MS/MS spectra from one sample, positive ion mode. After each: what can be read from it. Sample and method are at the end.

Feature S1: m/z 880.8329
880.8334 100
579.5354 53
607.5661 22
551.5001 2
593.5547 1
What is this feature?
Ion C55H110NO6+, likely [M+NH4]+ of C55H106O6; structure open. Likely class: Glycerolipids. Retention time: 1442 s.
Peak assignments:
- 880.8334 precursor
- 607.5661 C39H75O4+
- 579.5354 C37H71O4+

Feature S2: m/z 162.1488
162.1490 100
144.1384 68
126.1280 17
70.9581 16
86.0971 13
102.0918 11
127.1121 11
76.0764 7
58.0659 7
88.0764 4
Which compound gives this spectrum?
Ion formula C8H20NO2+; adduct and structure open. Retention time: 1464 s.
Peak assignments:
- 162.1490 precursor
- 144.1384 C8H18NO+ (H2O lost)
- 127.1121 C8H15O+ (H2O + NH3 lost)
- 126.1280 C8H16N+ (2 H2O lost)
- 102.0918 C5H12NO+ (C3H8O lost)
- 88.0764 C4H10NO+ (C4H10O lost)
- 86.0971 C5H12N+ (C3H8O2 lost)
- 76.0764 C3H10NO+ (C5H10O lost)
- 58.0659 C3H8N+

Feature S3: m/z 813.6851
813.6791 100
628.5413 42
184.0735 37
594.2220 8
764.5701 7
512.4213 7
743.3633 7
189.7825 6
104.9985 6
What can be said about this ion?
[M+H]+ of SM 42:2;O2, C47H93N2O6P (rule-based lipid annotation). Retention time: 1462 s.
Peak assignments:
- 813.6791 precursor
- 628.5413 C37H75NO4P+
- 512.4213 C30H59NO3P+
- 184.0735 C5H15NO4P+

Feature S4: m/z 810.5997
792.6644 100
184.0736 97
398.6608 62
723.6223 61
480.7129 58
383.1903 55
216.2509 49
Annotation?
Level 3: PC 38:4 | C46H84NO8P | [M+H]+. Retention time: 1462 s.
Peak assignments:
- 184.0736 C5H15NO4P+

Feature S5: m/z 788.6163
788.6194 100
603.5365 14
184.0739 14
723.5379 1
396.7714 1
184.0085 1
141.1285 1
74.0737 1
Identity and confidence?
phosphatidylcholine; PC 36:1; C44H86NO8P; [M+H]+. Retention time: 1463 s.
Peak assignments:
- 788.6194 precursor
- 603.5365 C39H71O4+
- 184.0739 C5H15NO4P+
- 141.1285 C9H17O+

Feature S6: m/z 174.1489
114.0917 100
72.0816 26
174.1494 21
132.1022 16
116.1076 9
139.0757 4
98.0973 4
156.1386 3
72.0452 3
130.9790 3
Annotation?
Ion C9H20NO2+, likely [M+H]+ of C9H19NO2; structure open. Retention time: 1462 s.
Peak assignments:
- 174.1494 precursor
- 132.1022 C6H14NO2+ (C3H6 lost)
- 116.1076 C6H14NO+ (C3H6O lost)
- 114.0917 C6H12NO+ (C3H8O lost)
- 72.0816 C4H10N+
Structure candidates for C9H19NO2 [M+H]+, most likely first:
- CC(=O)CC(C)NC(C)(C)CO (in silico) (14%)
- not listed (86%)

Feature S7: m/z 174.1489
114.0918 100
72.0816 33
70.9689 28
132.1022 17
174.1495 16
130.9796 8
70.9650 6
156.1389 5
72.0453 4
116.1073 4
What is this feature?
Ion C9H20NO2+, likely [M+H]+ of C9H19NO2; structure open. Retention time: 1448 s.
Peak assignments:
- 174.1495 precursor
- 156.1389 C9H18NO+ (H2O lost)
- 132.1022 C6H14NO2+ (C3H6 lost)
- 114.0918 C6H12NO+ (C3H8O lost)
- 72.0816 C4H10N+
- 72.0453 C3H6NO+
Structure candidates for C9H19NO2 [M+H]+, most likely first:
- CC(=O)CC(C)NC(C)(C)CO (in silico) (14%)
- not listed (86%)

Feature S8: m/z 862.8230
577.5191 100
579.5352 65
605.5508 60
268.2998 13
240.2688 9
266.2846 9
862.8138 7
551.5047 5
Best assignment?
Ion C55H108NO5+, likely [M+NH4]+ of C55H104O5; structure open. Likely class: Glycerolipids. Retention time: 1454 s.
Peak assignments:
- 862.8138 precursor
- 605.5508 C39H73O4+
- 579.5352 C37H71O4+
- 577.5191 C37H69O4+
- 551.5047 C35H67O4+
- 268.2998 C18H38N+
- 266.2846 C18H36N+
- 240.2688 C16H34N+

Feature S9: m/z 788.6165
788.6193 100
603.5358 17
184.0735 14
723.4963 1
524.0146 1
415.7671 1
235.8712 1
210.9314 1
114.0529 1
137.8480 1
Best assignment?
Fragments are those of a phosphatidylcholine. Mass fits PC 36:1, C44H86NO8P, as [M+H]+. Retention time: 1442 s.
Peak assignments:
- 788.6193 precursor
- 603.5358 C39H71O4+
- 184.0735 C5H15NO4P+

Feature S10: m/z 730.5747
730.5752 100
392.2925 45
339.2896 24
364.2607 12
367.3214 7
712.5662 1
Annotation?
Ion formula C41H81NO7P+; adduct and structure open. Likely class: Glycerophospholipids. Retention time: 1439 s.
Peak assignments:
- 730.5752 precursor
- 367.3214 C23H43O3+
- 339.2896 C21H39O3+

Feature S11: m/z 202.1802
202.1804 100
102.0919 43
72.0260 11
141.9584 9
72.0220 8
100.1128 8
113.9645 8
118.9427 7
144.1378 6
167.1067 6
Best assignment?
Ion formula C11H24NO2+; adduct and structure open. Retention time: 1453 s.
Peak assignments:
- 202.1804 precursor
- 144.1378 C8H18NO+ (C3H6O lost)
- 102.0919 C5H12NO+
- 100.1128 C6H14N+
Structure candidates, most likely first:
- Cyclohexyl isovalerate, CC(C)CC(=O)OC1CCCCC1 as [M+NH4]+ (18%)
- 4-Hydroxy-1-(2-hydroxyethyl)-2,2,6,6-tetramethylpiperidine, CC1(C)CC(O)CC(C)(C)N1CCO as [M+H]+ (4%)
- 2-Hexenyl 2-methylbutyrate, CCCC=CCOC(=O)C(C)CC as [M+NH4]+ (3%)
- not listed (75%)

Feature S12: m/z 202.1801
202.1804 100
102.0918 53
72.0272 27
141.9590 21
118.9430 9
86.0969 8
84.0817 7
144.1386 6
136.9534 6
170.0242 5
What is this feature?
Ion formula C11H24NO2+; adduct and structure open. Retention time: 1464 s.
Peak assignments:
- 202.1804 precursor
- 144.1386 C8H18NO+ (C3H6O lost)
- 102.0918 C5H12NO+
- 86.0969 C5H12N+
- 84.0817 C5H10N+
Structure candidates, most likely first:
- Cyclohexyl isovalerate, CC(C)CC(=O)OC1CCCCC1 as [M+NH4]+ (18%)
- 4-Hydroxy-1-(2-hydroxyethyl)-2,2,6,6-tetramethylpiperidine, CC1(C)CC(O)CC(C)(C)N1CCO as [M+H]+ (4%)
- 2-Hexenyl 2-methylbutyrate, CCCC=CCOC(=O)C(C)CC as [M+NH4]+ (3%)
- not listed (75%)

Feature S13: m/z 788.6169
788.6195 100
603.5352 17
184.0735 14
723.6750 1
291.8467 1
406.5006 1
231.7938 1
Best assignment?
phosphatidylcholine; PC 36:1; C44H86NO8P; [M+H]+. Retention time: 1452 s.
Peak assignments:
- 788.6195 precursor
- 603.5352 C39H71O4+
- 184.0735 C5H15NO4P+

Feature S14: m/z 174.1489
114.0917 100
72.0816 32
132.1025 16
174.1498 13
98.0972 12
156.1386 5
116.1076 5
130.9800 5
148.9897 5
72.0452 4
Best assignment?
Ion C9H20NO2+, likely [M+H]+ of C9H19NO2; structure open. Retention time: 1437 s.
Peak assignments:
- 174.1498 precursor
- 156.1386 C9H18NO+ (H2O lost)
- 132.1025 C6H14NO2+ (C3H6 lost)
- 116.1076 C6H14NO+ (C3H6O lost)
- 114.0917 C6H12NO+ (C3H8O lost)
- 98.0972 C6H12N+ (C3H8O2 lost)
- 72.0816 C4H10N+
Structure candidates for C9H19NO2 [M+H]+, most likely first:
- CC(=O)CC(C)NC(C)(C)CO (in silico) (14%)
- not listed (86%)

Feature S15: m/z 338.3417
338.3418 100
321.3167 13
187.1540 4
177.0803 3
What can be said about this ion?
Ion formula C22H44NO+; adduct and structure open. Retention time: 1453 s.
Peak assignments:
- 338.3418 precursor
- 321.3167 C22H41O+ (NH3 lost)

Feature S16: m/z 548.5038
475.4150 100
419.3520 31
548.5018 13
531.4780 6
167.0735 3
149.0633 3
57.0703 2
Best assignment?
Ion formula C35H66NO3+; adduct and structure open. Likely class: Fatty Acyls. Retention time: 1441 s.
Peak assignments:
- 548.5018 precursor
- 531.4780 C35H63O3+ (NH3 lost)
- 475.4150 C31H55O3+ (C4H11N lost)
- 419.3520 C27H47O3+

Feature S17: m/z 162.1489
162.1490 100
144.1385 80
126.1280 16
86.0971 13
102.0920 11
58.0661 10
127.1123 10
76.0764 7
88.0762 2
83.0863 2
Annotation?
Ion formula C8H20NO2+; adduct and structure open. Retention time: 1452 s.
Peak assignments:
- 162.1490 precursor
- 144.1385 C8H18NO+ (H2O lost)
- 127.1123 C8H15O+ (H2O + NH3 lost)
- 126.1280 C8H16N+ (2 H2O lost)
- 102.0920 C5H12NO+ (C3H8O lost)
- 86.0971 C5H12N+ (C3H8O2 lost)
- 76.0764 C3H10NO+ (C5H10O lost)
- 58.0661 C3H8N+

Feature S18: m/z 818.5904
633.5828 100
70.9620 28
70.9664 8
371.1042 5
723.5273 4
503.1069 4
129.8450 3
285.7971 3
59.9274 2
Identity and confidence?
Level 3: PS 38:1 | C44H84NO10P | [M+H]+. Retention time: 1448 s.
Peak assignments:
- 633.5828 C41H77O4+

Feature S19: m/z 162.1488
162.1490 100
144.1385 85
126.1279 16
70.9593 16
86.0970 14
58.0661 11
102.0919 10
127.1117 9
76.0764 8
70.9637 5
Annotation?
Ion formula C8H20NO2+; adduct and structure open. Retention time: 1441 s.
Peak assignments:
- 162.1490 precursor
- 144.1385 C8H18NO+ (H2O lost)
- 127.1117 C8H15O+ (H2O + NH3 lost)
- 126.1279 C8H16N+ (2 H2O lost)
- 102.0919 C5H12NO+ (C3H8O lost)
- 86.0970 C5H12N+ (C3H8O2 lost)
- 76.0764 C3H10NO+ (C5H10O lost)
- 58.0661 C3H8N+

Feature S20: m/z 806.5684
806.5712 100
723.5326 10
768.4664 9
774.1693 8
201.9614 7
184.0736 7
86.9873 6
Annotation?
[M+H]+ of PC 38:6, C46H80NO8P (rule-based lipid annotation). Retention time: 1443 s.
Peak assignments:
- 806.5712 precursor
- 723.5326 C42H76O7P+ (C4H5NO lost)
- 184.0736 C5H15NO4P+

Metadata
Organism or sample type: Mus musculus
Mass spectrometer: Q Exactive
Extract: chloroform lipid extract, 3x diluted
Material: whole brain
Genotype: wild type
Data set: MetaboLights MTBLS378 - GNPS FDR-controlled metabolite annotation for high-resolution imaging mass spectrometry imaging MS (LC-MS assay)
Tags: GNPS Metabolomics MetaboLights
